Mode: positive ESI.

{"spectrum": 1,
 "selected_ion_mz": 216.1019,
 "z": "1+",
 "peak_list": [[130.065,12,"C9H8N+ (loss of C4H6O2)"],[158.060,81,"C10H8NO+ (loss of C3H6O)"],[216.102,100,"C13H14NO2+ precursor"]]}
-> C13H14NO2+; most likely C13H13NO2 as [M+H]+. No structure assigned.

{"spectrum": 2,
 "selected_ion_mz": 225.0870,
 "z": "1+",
 "peak_list": [[88.039,42,"C3H6NO2+"],[106.065,36,"C7H8N+"],[118.065,73,"C8H8N+"],[120.044,36,"C7H6NO+"],[132.044,63,"C8H6NO+ (loss of C2H7NO3)"],[133.076,24,"C8H9N2+ (loss of C2H4O4)"],[137.079,13],[138.055,14,"C7H8NO2+ (loss of C3H5NO2)"],[145.076,22,"C9H9N2+ (loss of CH4O4)"],[150.055,28,"C8H8NO2+ (loss of C2H5NO2)"],[161.071,40,"C9H9N2O+ (loss of CH2O2 + H2O)"],[179.091,13],[207.077,100,"C10H11N2O3+ (loss of H2O)"],[225.087,30,"C10H13N2O4+ precursor"]]}
-> Ion formula C10H13N2O4+; adduct and structure open. Class: Carboxylic acids and derivatives.

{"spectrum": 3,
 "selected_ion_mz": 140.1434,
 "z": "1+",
 "peak_list": [[43.018,6],[58.065,86,"C3H8N+ (loss of C6H10)"],[99.080,4],[140.143,100,"C9H18N+ precursor"]]}
-> Ion formula C9H18N+; adduct and structure open.
Ranked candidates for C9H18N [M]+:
- 5% 4-ethylidene-1,1-dimethylpiperidin-1-ium, CC=C1CC[N+](C)(C)CC1
- 4% 1,1,4-trimethyl-2,3,6,7-tetrahydroazepin-1-ium, CC1=CCC[N+](C)(C)CC1
- 4% 1,1,3,5-tetramethyl-3,6-dihydro-2H-pyridin-1-ium, CC1=CC(C)C[N+](C)(C)C1
- 4% CCC1=CCC[N+](C)(C)C1 (in silico)
- 83% other

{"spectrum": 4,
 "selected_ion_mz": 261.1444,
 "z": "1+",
 "peak_list": [[84.044,26,"C4H6NO+"],[86.096,90,"C5H12N+"],[132.102,89,"C6H14NO2+"],[198.113,18,"C10H16NO3+ (loss of CH5NO2)"],[244.118,19,"C11H18NO5+ (loss of NH3)"],[261.145,100,"C11H21N2O5+ precursor"]]}
-> [M+H]+ of gamma-Glutamylleucine (C11H20N2O5); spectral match. CC(C)CC(NC(=O)CCC(N)C(=O)O)C(=O)O Stereochemistry is not determined. Belongs to Organic acids and derivatives / Carboxylic acids and derivatives.

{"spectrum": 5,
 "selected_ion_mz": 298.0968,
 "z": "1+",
 "peak_list": [[136.062,100,"C5H6N5+ protonated adenine"],[298.097,43,"C11H16N5O3S+ precursor"]]}
-> C11H15N5O3S, seen as [M+H]+; assigned to 5'-methylthioadenosine, CSCC1OC(n2cnc3c(N)ncnc32)C(O)C1O. Class: 5'-deoxyribonucleosides.
Ranked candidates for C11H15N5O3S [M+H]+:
- 96% 5'-methylthioadenosine, CSCC1OC(n2cnc3c(N)ncnc32)C(O)C1O
- 4% other

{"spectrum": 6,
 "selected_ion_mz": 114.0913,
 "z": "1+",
 "peak_list": [[44.013,2,"CH2NO+ (loss of C5H10)"],[69.070,5,"C5H9+ (loss of CH3NO)"],[72.081,4,"C4H10N+ (loss of C2H2O)"],[72.937,1],[79.054,6,"C6H7+ (loss of H2O + NH3)"],[96.081,4,"C6H10N+ (loss of H2O)"],[114.091,100,"C6H12NO+ precursor"]]}
-> Ion formula C6H12NO+; adduct and structure open.

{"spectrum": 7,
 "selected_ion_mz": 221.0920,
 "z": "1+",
 "peak_list": [[132.044,37,"C8H6NO+ (loss of C3H7NO2)"],[150.055,76,"C8H8NO2+ (loss of C3H5NO)"],[175.087,8,"C10H11N2O+ (loss of CH2O2)"],[203.082,100,"C11H11N2O2+ (loss of H2O)"],[221.092,52,"C11H13N2O3+ precursor"]]}
-> C11H13N2O3+; most likely C11H12N2O3 as [M+H]+. No structure assigned.

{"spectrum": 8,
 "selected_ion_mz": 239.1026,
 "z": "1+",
 "peak_list": [[56.049,68,"C3H6N+"],[74.024,26,"C2H4NO2+"],[74.060,16,"C3H8NO+"],[102.055,72,"C4H8NO2+"],[106.065,14,"C7H8N+"],[120.044,33,"C7H6NO+"],[130.065,67,"C9H8N+"],[132.044,58,"C8H6NO+"],[148.076,34,"C9H10NO+ (loss of C2H5NO3)"],[150.055,42,"C8H8NO2+ (loss of C3H7NO2)"],[175.086,14,"C10H11N2O+ (loss of CH2O2 + H2O)"],[203.081,100,"C11H11N2O2+ (loss of 2 H2O)"],[221.092,39,"C11H13N2O3+ (loss of H2O)"],[239.103,31,"C11H15N2O4+ precursor"]]}
-> Ion formula C11H15N2O4+; adduct and structure open. Class: Carboxylic acids and derivatives.

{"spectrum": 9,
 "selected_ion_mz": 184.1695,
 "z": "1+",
 "peak_list": [[45.034,32,"C2H5O+"],[72.044,32,"C3H6NO+"],[102.091,16,"C5H12NO+ (loss of C6H10)"],[128.107,100,"C7H14NO+ (loss of C4H8)"],[184.170,15,"C11H22NO+ precursor"]]}
-> Ion formula C11H22NO+; adduct and structure open.

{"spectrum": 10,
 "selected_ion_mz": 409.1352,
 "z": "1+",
 "peak_list": [[153.066,6,"C7H9N2O2+"],[159.055,13,"C9H7N2O+"],[161.071,11,"C9H9N2O+"],[177.066,8,"C9H9N2O2+"],[187.050,37,"C10H7N2O2+"],[205.061,100,"C10H9N2O3+"],[226.097,5,"C13H12N3O+"],[244.108,8,"C13H14N3O2+"],[280.093,59,"C12H14N3O5+"],[290.113,38,"C14H16N3O4+"],[316.092,7,"C15H14N3O5+ (loss of C2H7NO3)"],[334.103,14,"C15H16N3O6+ (loss of C2H5NO2)"],[391.124,14,"C17H19N4O7+ (loss of H2O)"],[409.135,16,"C17H21N4O8+ precursor"]]}
-> Tentative composition C17H21N4O8+. Class: Carboxylic acids and derivatives.

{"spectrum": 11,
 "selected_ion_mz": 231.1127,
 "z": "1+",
 "peak_list": [[130.065,19,"C9H8N+ indolylmethyl (quinolinium)"],[146.060,13,"C9H8NO+ (loss of C4H7NO)"],[158.096,100,"C11H12N+ (loss of C2H3NO2)"],[168.081,12,"C12H10N+ (loss of CH5NO2)"],[188.071,38,"C11H10NO2+ (loss of C2H5N)"],[214.086,46,"C13H12NO2+ (loss of NH3)"],[231.113,92,"C13H15N2O2+ precursor"]]}
-> Putatively Tetrahydroharman-3-carboxylic acid (C13H14N2O2, [M+H]+): CC1NC(C(=O)O)Cc2c1[nH]c1ccccc21. Class: Alkaloids and derivatives / Harmala alkaloids.

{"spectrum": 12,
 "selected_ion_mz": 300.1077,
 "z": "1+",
 "peak_list": [[61.028,6,"C2H5O2+"],[69.033,15,"C4H5O+"],[85.028,53,"C4H5O2+"],[97.028,12,"C5H5O2+"],[120.044,100,"C7H6NO+"],[127.039,8,"C6H7O3+"],[132.044,20,"C8H6NO+"],[134.060,18,"C8H8NO+"],[138.055,64,"C7H8NO2+"],[145.050,6,"C6H9O4+"],[162.055,12,"C9H8NO2+"],[180.066,8,"C9H10NO3+"],[198.055,22,"C12H8NO2+"],[264.086,12,"C13H14NO5+ (loss of 2 H2O)"]]}
-> Ion formula C13H18NO7+; adduct and structure open.

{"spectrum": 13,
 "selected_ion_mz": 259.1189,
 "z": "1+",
 "peak_list": [[81.045,100,"C4H5N2+"],[86.096,5],[92.110,8],[122.071,35,"C6H8N3+"],[123.079,7],[241.108,4,"C13H13N4O+ (loss of H2O)"],[259.119,63,"C13H15N4O2+ precursor"]]}
-> C13H15N4O2+; most likely C13H14N4O2 as [M+H]+. No structure assigned.
Ranked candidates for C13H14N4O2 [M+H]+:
- 15% Cc1ncc(CNc2ccc(C(=O)O)cc2)c(N)n1 (in silico)
- 85% other

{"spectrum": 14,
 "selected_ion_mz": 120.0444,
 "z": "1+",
 "peak_list": [[65.039,15,"C5H5+ (loss of C2HNO)"],[92.049,70,"C6H6N+ (loss of CO)"],[120.044,100,"C7H6NO+ precursor"]]}
-> Ion formula C7H6NO+; adduct and structure open. May be an in-source fragment.

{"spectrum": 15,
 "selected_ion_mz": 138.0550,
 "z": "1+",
 "peak_list": [[120.044,100,"C7H6NO+ (loss of H2O)"],[121.048,7],[138.055,92,"C7H8NO2+ precursor"]]}
-> Ion formula C7H8NO2+; adduct and structure open. May be an in-source fragment.

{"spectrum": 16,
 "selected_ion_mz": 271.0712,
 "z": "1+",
 "peak_list": [[154.065,28,"C11H8N+"],[166.065,27,"C12H8N+"],[181.076,100,"C12H9N2+ (loss of C2H2O4)"],[182.060,20,"C12H8NO+ (loss of C2H3NO3)"],[182.084,17,"C12H10N2+•"],[183.092,20,"C12H11N2+ (loss of C2O4)"],[207.054,19],[208.063,38,"C13H8N2O+•"],[209.071,67,"C13H9N2O+ (loss of CH2O3)"],[226.074,21,"C13H10N2O2+•"],[227.082,31,"C13H11N2O2+ (loss of CO2)"],[253.061,27,"C14H9N2O3+ (loss of H2O)"],[254.068,16,"C14H10N2O3+•"],[271.071,70,"C14H11N2O4+ precursor"]]}
-> C14H11N2O4+; most likely C14H10N2O4 as [M+H]+. No structure assigned.
Ranked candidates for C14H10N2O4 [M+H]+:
- 18% 5,10-dihydrophenazine-2,7-dicarboxylic acid, O=C(O)c1ccc2c(c1)Nc1ccc(C(=O)O)cc1N2
- 12% 5,5a-dihydrophenazine-1,6-dicarboxylic acid, O=C(O)C1=CC=CC2=Nc3c(cccc3C(=O)O)NC12
- 6% 10H-phenazine-1,5-dicarboxylic acid, O=C(O)c1cccc2c1Nc1ccccc1N2C(=O)O
- 3% 1,10-phenanthroline-1,10-dicarboxylic acid, O=C(O)N1C=CC=c2ccc3c(c21)N(C(=O)O)C=CC=3
- 61% other

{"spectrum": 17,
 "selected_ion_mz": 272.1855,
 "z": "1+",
 "peak_list": [[58.065,100,"C3H8N+"],[81.070,16,"C6H9+"],[84.081,6,"C5H10N+"],[115.039,6,"C5H7O3+"],[123.117,19,"C9H15+"],[180.068,10],[208.063,45],[226.074,25],[236.058,19],[254.068,31],[272.185,67,"C14H26NO4+ precursor"]]}
-> C14H26NO4+; most likely C14H25NO4 as [M+H]+. No structure assigned.
Ranked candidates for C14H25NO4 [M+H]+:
- 38% CC1(C)CC(OC(=O)CCCC(=O)O)CC(C)(C)N1
- 30% COC(=O)CCC(=O)OC1CC(C)(C)NC(C)(C)C1
- 5% CC(CC(=O)OC1CC(C)(C)NC(C)(C)C1)C(=O)O
- 27% other

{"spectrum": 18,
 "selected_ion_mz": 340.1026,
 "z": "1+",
 "peak_list": [[120.081,100,"C8H10N+"],[166.086,40,"C9H12NO2+"],[230.081,31,"C13H12NO3+"],[258.076,20,"C14H12NO4+ (loss of CH6O4)"],[276.087,50,"C14H14NO5+ (loss of CH2O2 + H2O)"],[294.097,73,"C14H16NO6+ (loss of CH2O2)"],[322.093,19,"C15H16NO7+ (loss of H2O)"],[340.103,54,"C15H18NO8+ precursor"]]}
-> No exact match. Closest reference: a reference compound, O=C(O)C(Cc1ccccc1)NCC(O)C(O)C(O)C(O)C(=O)O ([M+H]+ 344.1340), shifted by -4.0313 (-H4). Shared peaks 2, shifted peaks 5. Formula C15H17NO8, [M+H]+. The link is tentative.

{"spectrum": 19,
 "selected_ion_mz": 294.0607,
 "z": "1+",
 "peak_list": [[68.997,6,"C3HO2+"],[120.044,17,"C7H6NO+"],[120.081,36],[129.018,13,"C5H5O4+"],[146.024,20],[148.039,100,"C8H6NO2+"],[162.055,42,"C9H8NO2+"],[188.034,23,"C10H6NO3+"],[206.045,7,"C10H8NO4+ (loss of C3H4O3)"],[230.045,24,"C12H8NO4+ (loss of CH2O2 + H2O)"],[230.080,6],[240.029,13],[248.056,13,"C12H10NO5+ (loss of CH2O2)"],[294.061,14,"C13H12NO7+ precursor"]]}
-> Ion formula C13H12NO7+; adduct and structure open.

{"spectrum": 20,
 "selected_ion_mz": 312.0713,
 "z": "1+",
 "peak_list": [[120.044,54,"C7H6NO+"],[129.018,16,"C5H5O4+"],[138.055,55,"C7H8NO2+"],[148.039,55,"C8H6NO2+"],[162.055,16,"C9H8NO2+"],[188.034,16,"C10H6NO3+"],[230.045,40,"C12H8NO4+ (loss of CH6O4)"],[240.029,18],[248.056,27,"C12H10NO5+ (loss of CH2O2 + H2O)"],[258.040,12,"C13H8NO5+ (loss of 3 H2O)"],[276.050,39,"C13H10NO6+ (loss of 2 H2O)"],[294.061,100,"C13H12NO7+ (loss of H2O)"],[312.072,41,"C13H14NO8+ precursor"]]}
-> C13H14NO8+; most likely C13H13NO8 as [M+H]+. No structure assigned. Class: Benzene and substituted derivatives.
Ranked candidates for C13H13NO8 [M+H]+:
- 16% O=C(O)CC(O)(CC(=O)Nc1ccccc1C(=O)O)C(=O)O (in silico)
- 6% O=C(O)CC(O)(CC(=O)O)C(=O)Nc1ccccc1C(=O)O (in silico)
- 78% other

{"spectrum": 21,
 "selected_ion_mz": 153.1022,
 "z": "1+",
 "peak_list": [[95.060,5,"C5H7N2+ (loss of C3H6O)"],[109.076,8,"C6H9N2+ (loss of C2H4O)"],[110.084,60],[135.092,20,"C8H11N2+ (loss of H2O)"],[138.079,7,"C7H10N2O+•"],[153.102,100,"C8H13N2O+ precursor"]]}
-> C8H13N2O+; most likely C8H12N2O as [M+H]+. No structure assigned.

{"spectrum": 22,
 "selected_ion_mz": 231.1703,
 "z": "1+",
 "peak_list": [[55.054,10,"C4H7+"],[72.081,100,"C4H10N+"],[86.096,32,"C5H12N+"],[231.170,7,"C11H23N2O3+ precursor"]]}
-> C11H23N2O3+; most likely C11H22N2O3 as [M+H]+. No structure assigned. Class: Carboxylic acids and derivatives.
Ranked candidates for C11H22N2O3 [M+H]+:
- 8% Valylleucine, CC(C)CC(NC(=O)C(N)C(C)C)C(=O)O
- 5% ValylIsoleucine, CCC(C)C(NC(=O)C(N)C(C)C)C(=O)O
- 87% other

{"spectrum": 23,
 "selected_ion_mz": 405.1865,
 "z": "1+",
 "peak_list": [[72.081,74,"C4H10N+"],[86.096,59,"C5H12N+"],[246.097,100,"C10H16NO6+"],[260.113,75,"C11H18NO6+"],[274.092,85,"C11H16NO7+"],[288.108,56,"C12H18NO7+"]]}
-> C17H29N2O9+; most likely C17H28N2O9 as [M+H]+. No structure assigned. Class: Carboxylic acids and derivatives.

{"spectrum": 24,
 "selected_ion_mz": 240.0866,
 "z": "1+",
 "peak_list": [[83.013,27,"C4H3O2+"],[120.044,42,"C7H6NO+"],[130.065,41,"C9H8N+"],[158.060,91,"C10H8NO+ (loss of CH6O4)"],[186.055,36,"C11H8NO2+ (loss of 3 H2O)"],[204.066,100,"C11H10NO3+ (loss of 2 H2O)"],[222.076,42,"C11H12NO4+ (loss of H2O)"],[240.087,47,"C11H14NO5+ precursor"]]}
-> C11H14NO5+; most likely C11H13NO5 as [M+H]+. No structure assigned.
Ranked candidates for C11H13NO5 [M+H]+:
- 20% O=C(O)CC(O)CNc1ccccc1C(=O)O (in silico)
- 80% other

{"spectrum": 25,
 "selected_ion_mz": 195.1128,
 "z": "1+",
 "peak_list": [[135.092,8,"C8H11N2+ (loss of C2H4O2)"],[136.100,8,"C8H12N2+•"],[149.107,39,"C9H13N2+ (loss of CH2O2)"],[150.115,10,"C9H14N2+•"],[177.102,20,"C10H13N2O+ (loss of H2O)"],[195.113,100,"C10H15N2O2+ precursor"]]}
-> C10H15N2O2+; most likely C10H14N2O2 as [M+H]+. No structure assigned.

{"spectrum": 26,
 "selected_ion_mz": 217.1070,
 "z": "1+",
 "peak_list": [[55.054,63,"C4H7+"],[83.049,79,"C5H7O+"],[101.060,33,"C5H9O2+"],[111.044,100,"C6H7O2+"],[155.070,88,"C8H11O3+ (loss of C2H6O2)"],[173.081,75,"C8H13O4+ (loss of C2H4O)"],[217.107,88,"C10H17O5+ precursor"]]}
-> C10H17O5+; most likely C10H16O5 as [M+H]+. No structure assigned.
Ranked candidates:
- 30% Lactone G (AA-DEG), O=C1CCCCC(=O)OCCOCCO1 as [M+H]+
- 14% bis(2-hydroxyethyl) hexanedioate, O=C(CCCCC(=O)OCCO)OCCO as [M+H-H2O]+
- 56% other

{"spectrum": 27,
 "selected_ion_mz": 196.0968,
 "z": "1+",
 "peak_list": [[117.057,8],[130.065,33,"C9H8N+ (loss of CH6O3)"],[132.045,9,"C8H6NO+ (loss of C2H8O2)"],[132.081,77,"C9H10N+ (loss of CH2O2 + H2O)"],[148.076,11,"C9H10NO+ (loss of CH4O2)"],[160.076,100,"C10H10NO+ (loss of 2 H2O)"],[178.086,36,"C10H12NO2+ (loss of H2O)"],[196.097,49,"C10H14NO3+ precursor"]]}
-> C10H14NO3+; most likely C10H13NO3 as [M+H]+. No structure assigned.

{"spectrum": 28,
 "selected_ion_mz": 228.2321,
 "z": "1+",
 "peak_list": [[55.054,11,"C4H7+"],[62.060,31,"C2H8NO+"],[69.070,29,"C5H9+"],[83.086,22,"C6H11+"],[97.101,6,"C7H13+"],[111.117,4,"C8H15+"],[228.232,100,"C14H30NO+ precursor"]]}
-> C14H30NO+; most likely C14H29NO as [M+H]+. No structure assigned.

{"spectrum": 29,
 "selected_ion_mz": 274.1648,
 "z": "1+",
 "peak_list": [[113.060,43,"C6H9O2+"],[193.122,40,"C12H17O2+ (loss of CH7NO3)"],[239.128,84,"C13H19O4+ (loss of H2O + NH3)"],[257.138,100,"C13H21O5+ (loss of NH3)"],[274.166,97,"C13H24NO5+ precursor"]]}
-> Ion formula C13H24NO5+; adduct and structure open.

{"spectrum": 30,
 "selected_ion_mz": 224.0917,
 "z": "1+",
 "peak_list": [[118.065,47,"C8H8N+"],[132.045,91,"C8H6NO+ (loss of C3H8O3)"],[134.060,100,"C8H8NO+ (loss of C3H6O3)"],[162.055,49,"C9H8NO2+ (loss of C2H6O2)"],[206.081,52,"C11H12NO3+ (loss of H2O)"]]}
-> C11H14NO4+; most likely C11H13NO4 as [M+H]+. No structure assigned.

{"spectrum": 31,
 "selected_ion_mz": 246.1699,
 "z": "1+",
 "peak_list": [[109.065,60,"C7H9O+"],[169.086,100,"C9H13O3+ (loss of C3H11NO)"],[193.122,65,"C12H17O2+ (loss of 2 H2O + NH3)"],[211.133,64,"C12H19O3+ (loss of H2O + NH3)"],[229.108,63],[229.144,67,"C12H21O4+ (loss of NH3)"]]}
-> Ion formula C12H24NO4+; adduct and structure open.

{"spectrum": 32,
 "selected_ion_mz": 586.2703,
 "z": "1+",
 "peak_list": [[99.044,100,"C5H7O2+"],[117.018,5,"C4H5O4+"],[347.169,4,"C16H27O8+"],[365.144,5,"C15H25O10+"],[569.244,5,"C24H41O15+ (loss of NH3)"],[586.270,43,"C24H44NO15+ precursor"]]}
-> Tentative composition C24H44NO15+.

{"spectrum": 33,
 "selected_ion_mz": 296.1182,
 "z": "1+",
 "peak_list": [[269.107,3,"C19H13N2+ (loss of HCN)"],[281.095,3,"C19H11N3+•"],[294.103,2],[296.118,100,"C20H14N3+ precursor"]]}
-> C20H14N3+; most likely C20H13N3 as [M+H]+. No structure assigned.
